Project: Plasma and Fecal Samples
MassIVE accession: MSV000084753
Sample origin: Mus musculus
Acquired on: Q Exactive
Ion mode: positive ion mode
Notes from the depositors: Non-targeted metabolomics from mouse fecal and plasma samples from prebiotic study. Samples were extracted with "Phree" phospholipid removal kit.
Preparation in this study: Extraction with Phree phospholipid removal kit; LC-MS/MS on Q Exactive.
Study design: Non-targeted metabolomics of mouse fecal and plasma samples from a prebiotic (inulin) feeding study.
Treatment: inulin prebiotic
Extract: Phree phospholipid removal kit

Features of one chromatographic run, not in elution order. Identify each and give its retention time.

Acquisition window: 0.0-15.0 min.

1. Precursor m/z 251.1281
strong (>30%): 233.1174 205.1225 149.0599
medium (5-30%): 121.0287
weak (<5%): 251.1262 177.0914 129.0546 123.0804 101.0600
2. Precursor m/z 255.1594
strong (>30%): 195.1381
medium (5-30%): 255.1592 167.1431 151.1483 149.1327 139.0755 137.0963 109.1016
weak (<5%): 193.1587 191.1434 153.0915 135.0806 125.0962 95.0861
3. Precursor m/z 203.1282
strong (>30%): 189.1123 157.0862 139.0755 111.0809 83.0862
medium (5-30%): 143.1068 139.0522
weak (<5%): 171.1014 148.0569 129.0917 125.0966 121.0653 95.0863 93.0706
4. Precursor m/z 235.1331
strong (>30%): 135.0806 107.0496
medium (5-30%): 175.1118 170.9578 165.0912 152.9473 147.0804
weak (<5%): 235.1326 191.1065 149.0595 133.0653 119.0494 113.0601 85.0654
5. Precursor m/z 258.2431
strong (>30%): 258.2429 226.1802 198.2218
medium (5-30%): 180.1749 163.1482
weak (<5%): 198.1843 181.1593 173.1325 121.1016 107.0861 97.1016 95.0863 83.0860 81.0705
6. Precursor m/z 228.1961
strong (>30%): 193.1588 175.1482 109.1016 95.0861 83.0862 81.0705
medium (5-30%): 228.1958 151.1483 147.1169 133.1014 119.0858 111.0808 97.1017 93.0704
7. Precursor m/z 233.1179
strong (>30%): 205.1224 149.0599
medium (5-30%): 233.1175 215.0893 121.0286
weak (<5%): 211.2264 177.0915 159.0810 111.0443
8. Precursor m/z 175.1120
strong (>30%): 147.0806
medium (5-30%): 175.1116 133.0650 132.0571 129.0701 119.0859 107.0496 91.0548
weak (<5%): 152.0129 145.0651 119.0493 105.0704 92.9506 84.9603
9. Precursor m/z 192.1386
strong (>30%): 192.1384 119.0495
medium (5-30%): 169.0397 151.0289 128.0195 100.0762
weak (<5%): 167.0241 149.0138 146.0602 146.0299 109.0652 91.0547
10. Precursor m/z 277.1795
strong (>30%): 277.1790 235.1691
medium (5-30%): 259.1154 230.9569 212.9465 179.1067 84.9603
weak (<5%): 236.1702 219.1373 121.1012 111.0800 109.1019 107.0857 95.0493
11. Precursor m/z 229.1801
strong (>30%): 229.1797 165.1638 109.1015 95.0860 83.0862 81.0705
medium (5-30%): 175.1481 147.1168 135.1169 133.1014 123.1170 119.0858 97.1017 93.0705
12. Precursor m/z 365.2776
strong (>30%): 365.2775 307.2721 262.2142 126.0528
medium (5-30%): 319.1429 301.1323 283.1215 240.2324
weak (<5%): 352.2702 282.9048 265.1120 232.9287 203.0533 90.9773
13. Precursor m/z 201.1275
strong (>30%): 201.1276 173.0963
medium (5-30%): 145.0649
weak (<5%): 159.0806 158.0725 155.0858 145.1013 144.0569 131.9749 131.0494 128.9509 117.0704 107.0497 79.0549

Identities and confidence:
1 (251.1281): C14H19O4+; most likely C14H18O4 as [M+H]+. No structure assigned. Likely class: Organooxygen compounds. RT 6.7 min.
Candidates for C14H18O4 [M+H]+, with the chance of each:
5-(4-ethoxyphenyl)-3-methyl-5-oxopentanoic acid, CCOc1ccc(C(=O)CC(C)CC(=O)O)cc1 (0.22)
6-(4-ethoxyphenyl)-6-oxohexanoic acid, CCOc1ccc(C(=O)CCCCC(=O)O)cc1 (0.17)
none of these (0.61)
Fragment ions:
251.1262 C14H19O4+ (precursor)
233.1174 C14H17O3+ (loss of H2O)
205.1225 C13H17O2+ (loss of CH2O2)
149.0599 C9H9O2+
121.0287 C7H5O2+
2 (255.1594): C14H23O4+; most likely C14H22O4 as [M+H]+. No structure assigned. RT 7.0 min.
Fragment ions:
255.1592 C14H23O4+ (precursor)
195.1381 C12H19O2+ (loss of C2H4O2)
191.1434 C13H19O+ (loss of CH2O2 + H2O)
167.1431 C11H19O+ (loss of C3H4O3)
151.1483 C11H19+
149.1327 C11H17+
139.0755 C8H11O2+
137.0963 C9H13O+
109.1016 C8H13+
95.0861 C7H11+
3 (203.1282): C10H19O4+; most likely C10H18O4 as [M+H]+. No structure assigned. Likely class: Fatty Acyls. RT 6.7 min.
Candidates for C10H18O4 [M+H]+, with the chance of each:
8-ethoxy-8-oxooctanoic acid, CCOC(=O)CCCCCCC(=O)O (0.18)
Dimethyl suberate, COC(=O)CCCCCCC(=O)OC (0.13)
Sebacic acid, O=C(O)CCCCCCCCC(=O)O (0.09)
COC(=O)CCCCCCCC(=O)O (0.08)
none of these (0.52)
Fragment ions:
189.1123 C9H17O4+ (loss of CH2)
171.1014 C9H15O3+ (loss of CH4O)
157.0862 C8H13O3+ (loss of C2H6O)
143.1068 C8H15O2+ (loss of C2H4O2)
139.0755 C8H11O2+ (loss of C2H8O2)
125.0966 C8H13O+ (loss of C2H6O3)
121.0653 C8H9O+ (loss of C2H10O3)
111.0809 C7H11O+ (loss of C3H8O3)
93.0706 C7H9+
83.0862 C6H11+
4 (235.1331): The ion is C14H19O3+. RT 7.3 min.
Fragment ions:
235.1326 C14H19O3+ (precursor)
175.1118 C12H15O+ (loss of C2H4O2)
165.0912 C10H13O2+ (loss of C4H6O)
147.0804 C10H11O+ (loss of C4H8O2)
135.0806 C9H11O+
113.0601 C6H9O2+
107.0496 C7H7O+
5 (258.2431): C15H32NO2+; most likely C15H31NO2 as [M+H]+. No structure assigned. RT 7.6 min.
Candidates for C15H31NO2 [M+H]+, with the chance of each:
3-(dodecylamino)propanoic acid, CCCCCCCCCCCCNCCC(=O)O (0.41)
none of these (0.59)
Fragment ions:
258.2429 C15H32NO2+ (precursor)
198.2218 C13H28N+ (loss of C2H4O2)
181.1593 C12H21O+ (loss of C3H11NO)
180.1749 C12H22N+ (loss of C3H10O2)
163.1482 C12H19+ (loss of C3H13NO2)
107.0861 C8H11+
95.0863 C7H11+
81.0705 C6H9+
6 (228.1961): The ion is C13H26NO2+. RT 6.8 min.
Fragment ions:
228.1958 C13H26NO2+ (precursor)
193.1588 C13H21O+ (loss of H2O + NH3)
175.1482 C13H19+ (loss of 2 H2O + NH3)
151.1483 C11H19+ (loss of C2H7NO2)
147.1169 C11H15+ (loss of C2H11NO2)
133.1014 C10H13+ (loss of C3H13NO2)
119.0858 C9H11+
111.0808 C7H11O+
109.1016 C8H13+
97.1017 C7H13+
95.0861 C7H11+
93.0704 C7H9+
83.0862 C6H11+
81.0705 C6H9+
7 (233.1179): The ion is C14H17O3+. RT 6.7 min.
Fragment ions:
233.1175 C14H17O3+ (precursor)
205.1224 C13H17O2+ (loss of CO)
177.0915 C11H13O2+ (loss of C3H4O)
149.0599 C9H9O2+ (loss of C5H8O)
121.0286 C7H5O2+
8 (175.1120): The ion is C12H15O+. RT 6.6 min.
Fragment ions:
175.1116 C12H15O+ (precursor)
147.0806 C10H11O+ (loss of C2H4)
133.0650 C9H9O+ (loss of C3H6)
129.0701 C10H9+ (loss of C2H6O)
119.0859 C9H11+ (loss of C3H4O)
119.0493 C8H7O+ (loss of C4H8)
107.0496 C7H7O+ (loss of C5H8)
105.0704 C8H9+ (loss of C4H6O)
91.0548 C7H7+ (loss of C5H8O)
9 (192.1386): The ion is C12H18NO+. RT 6.3 min.
Fragment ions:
192.1384 C12H18NO+ (precursor)
119.0495 C8H7O+ (loss of C4H11N)
100.0762 C5H10NO+ (loss of C7H8)
10 (277.1795): The ion is C17H25O3+. RT 7.6 min.
Fragment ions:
277.1790 C17H25O3+ (precursor)
235.1691 C15H23O2+ (loss of C2H2O)
179.1067 C11H15O2+ (loss of C6H10O)
11 (229.1801): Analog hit: Brassylic acid | O=C(O)CCCCCCCCCCCC(=O)O | [M+H-H2O]+ | delta +2.0157 | +H2. That gives C13H25O3+. Reads as two more hydrogens (a reduced form). Treat the relationship as a lead only. RT 7.6 min.
Fragment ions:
229.1797 C13H25O3+ (precursor)
175.1481 C13H19+ (loss of 3 H2O)
165.1638 C12H21+ (loss of CH2O2 + H2O)
147.1168 C11H15+ (loss of C2H10O3)
135.1169 C10H15+ (loss of C3H10O3)
133.1014 C10H13+ (loss of C3H12O3)
123.1170 C9H15+
119.0858 C9H11+
109.1015 C8H13+
97.1017 C7H13+
95.0860 C7H11+
93.0705 C7H9+
83.0862 C6H11+
81.0705 C6H9+
12 (365.2776): Lauramidopropyl betaine, CCCCCCCCCCCC(=O)NCCC[N+](C)(C)CC(=O)[O-] or a close isomer (C19H38N2O3, [M+Na]+). Likely class: Carboxylic acids and derivatives. RT 7.2 min.
Candidates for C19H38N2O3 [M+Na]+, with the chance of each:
Lauramidopropyl betaine, CCCCCCCCCCCC(=O)NCCC[N+](C)(C)CC(=O)[O-] (0.92)
none of these (0.08)
Fragment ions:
365.2775 C19H38N2NaO3+ (precursor)
307.2721 C17H36N2NaO+ (loss of C2H2O2)
262.2142 C15H29NNaO+
240.2324 C15H30NO+
126.0528 C4H9NNaO2+
13 (201.1275): The ion is C14H17O+. RT 7.6 min.
Candidates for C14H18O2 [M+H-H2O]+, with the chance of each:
3-(4-ethoxyphenyl)cyclohex-2-en-1-ol, CCOc1ccc(C2=CC(O)CCC2)cc1 (0.10)
cyclopenten-1-yl-(4-ethoxyphenyl)methanol, CCOc1ccc(C(O)C2=CCCC2)cc1 (0.05)
6-(4-ethoxyphenyl)bicyclo[3.1.0]hexan-6-ol, CCOc1ccc(C2(O)C3CCCC32)cc1 (0.03)
1-(4-ethoxyphenyl)cyclohex-2-en-1-ol, CCOc1ccc(C2(O)C=CCCC2)cc1 (0.03)
none of these (0.79)
Fragment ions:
201.1276 C14H17O+ (precursor)
173.0963 C12H13O+ (loss of C2H4)
145.1013 C11H13+ (loss of C3H4O)
145.0649 C10H9O+ (loss of C4H8)
107.0497 C7H7O+ (loss of C7H10)
79.0549 C6H7+
